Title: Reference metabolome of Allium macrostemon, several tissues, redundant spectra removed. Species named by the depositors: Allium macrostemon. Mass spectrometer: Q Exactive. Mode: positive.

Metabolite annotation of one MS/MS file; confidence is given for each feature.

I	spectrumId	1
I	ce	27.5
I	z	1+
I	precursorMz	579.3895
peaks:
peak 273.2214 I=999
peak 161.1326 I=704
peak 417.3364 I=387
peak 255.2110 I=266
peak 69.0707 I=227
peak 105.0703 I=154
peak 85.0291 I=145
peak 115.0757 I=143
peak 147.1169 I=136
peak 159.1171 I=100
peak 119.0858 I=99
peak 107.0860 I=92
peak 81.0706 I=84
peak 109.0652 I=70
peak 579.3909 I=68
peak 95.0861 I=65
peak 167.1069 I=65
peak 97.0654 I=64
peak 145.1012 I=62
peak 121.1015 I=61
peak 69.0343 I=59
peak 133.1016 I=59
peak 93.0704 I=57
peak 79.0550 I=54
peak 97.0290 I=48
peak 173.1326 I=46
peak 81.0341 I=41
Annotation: Level 3: C33H54O8 | [M+H]+ | Timosaponin a1 or isomer | CC1CCC2(OC1)OC1CC3C4CCC5CC(OC6OC(CO)C(O)C(O)C6O)CCC5(C)C4CCC3(C)C1C2C. Compound class: Lipids and lipid-like molecules / Steroids and steroid derivatives.
Annotated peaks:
m/z 579.3909 precursor
m/z 273.2214 C19H29O+
m/z 255.2110 C19H27+
m/z 173.1326 C13H17+
m/z 161.1326 C12H17+
m/z 159.1171 C12H15+
m/z 147.1169 C11H15+
m/z 145.1012 C11H13+
m/z 133.1016 C10H13+
m/z 121.1015 C9H13+
m/z 119.0858 C9H11+
m/z 115.0757 C6H11O2+
m/z 107.0860 C8H11+
m/z 105.0703 C8H9+
m/z 97.0290 C5H5O2+
m/z 95.0861 C7H11+
m/z 93.0704 C7H9+
m/z 85.0291 C4H5O2+
m/z 81.0706 C6H9+
m/z 79.0550 C6H7+
m/z 69.0707 C5H9+

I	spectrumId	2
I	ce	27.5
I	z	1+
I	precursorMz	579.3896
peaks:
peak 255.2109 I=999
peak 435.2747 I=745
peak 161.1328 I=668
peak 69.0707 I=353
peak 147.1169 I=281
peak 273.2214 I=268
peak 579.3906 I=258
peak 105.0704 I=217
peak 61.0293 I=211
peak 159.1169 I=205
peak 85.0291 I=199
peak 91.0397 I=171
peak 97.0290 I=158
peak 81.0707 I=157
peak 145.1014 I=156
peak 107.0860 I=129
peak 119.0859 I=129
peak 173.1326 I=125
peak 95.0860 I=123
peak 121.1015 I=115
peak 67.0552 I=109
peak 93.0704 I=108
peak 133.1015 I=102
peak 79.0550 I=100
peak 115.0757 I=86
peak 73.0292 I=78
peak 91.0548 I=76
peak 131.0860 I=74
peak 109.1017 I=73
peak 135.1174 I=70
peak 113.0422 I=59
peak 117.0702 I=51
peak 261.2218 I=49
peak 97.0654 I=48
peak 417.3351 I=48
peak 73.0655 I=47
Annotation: Level 2: Timosaponin a1 | C33H54O8 | [M+H]+ | CC1CCC2(OC1)OC1CC3C4CCC5CC(OC6OC(CO)C(O)C(O)C6O)CCC5(C)C4CCC3(C)C1C2C No standard was run, so an isomer is possible. (Lipids and lipid-like molecules / Steroids and steroid derivatives).
Annotated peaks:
m/z 579.3906 precursor
m/z 435.2747 C25H39O6+
m/z 273.2214 C19H29O+
m/z 255.2109 C19H27+
m/z 173.1326 C13H17+
m/z 161.1328 C12H17+
m/z 159.1169 C12H15+
m/z 147.1169 C11H15+
m/z 145.1014 C11H13+
m/z 135.1174 C10H15+
m/z 133.1015 C10H13+
m/z 131.0860 C10H11+
m/z 121.1015 C9H13+
m/z 119.0859 C9H11+
m/z 117.0702 C9H9+
m/z 115.0757 C6H11O2+
m/z 109.1017 C8H13+
m/z 107.0860 C8H11+
m/z 105.0704 C8H9+
m/z 97.0290 C5H5O2+
m/z 95.0860 C7H11+
m/z 93.0704 C7H9+
m/z 91.0548 C7H7+
m/z 91.0397 C3H7O3+
m/z 85.0291 C4H5O2+
m/z 81.0707 C6H9+
m/z 79.0550 C6H7+
m/z 73.0292 C3H5O2+
m/z 69.0707 C5H9+
m/z 67.0552 C5H7+
m/z 61.0293 C2H5O2+

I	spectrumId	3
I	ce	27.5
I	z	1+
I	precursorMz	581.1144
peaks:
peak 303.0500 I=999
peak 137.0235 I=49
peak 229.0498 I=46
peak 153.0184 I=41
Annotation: Ion formula C25H25O16+; adduct and structure open.
Annotated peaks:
m/z 303.0500 C15H11O7+
m/z 229.0498 C13H9O4+
m/z 153.0184 C7H5O4+
m/z 137.0235 C7H5O3+
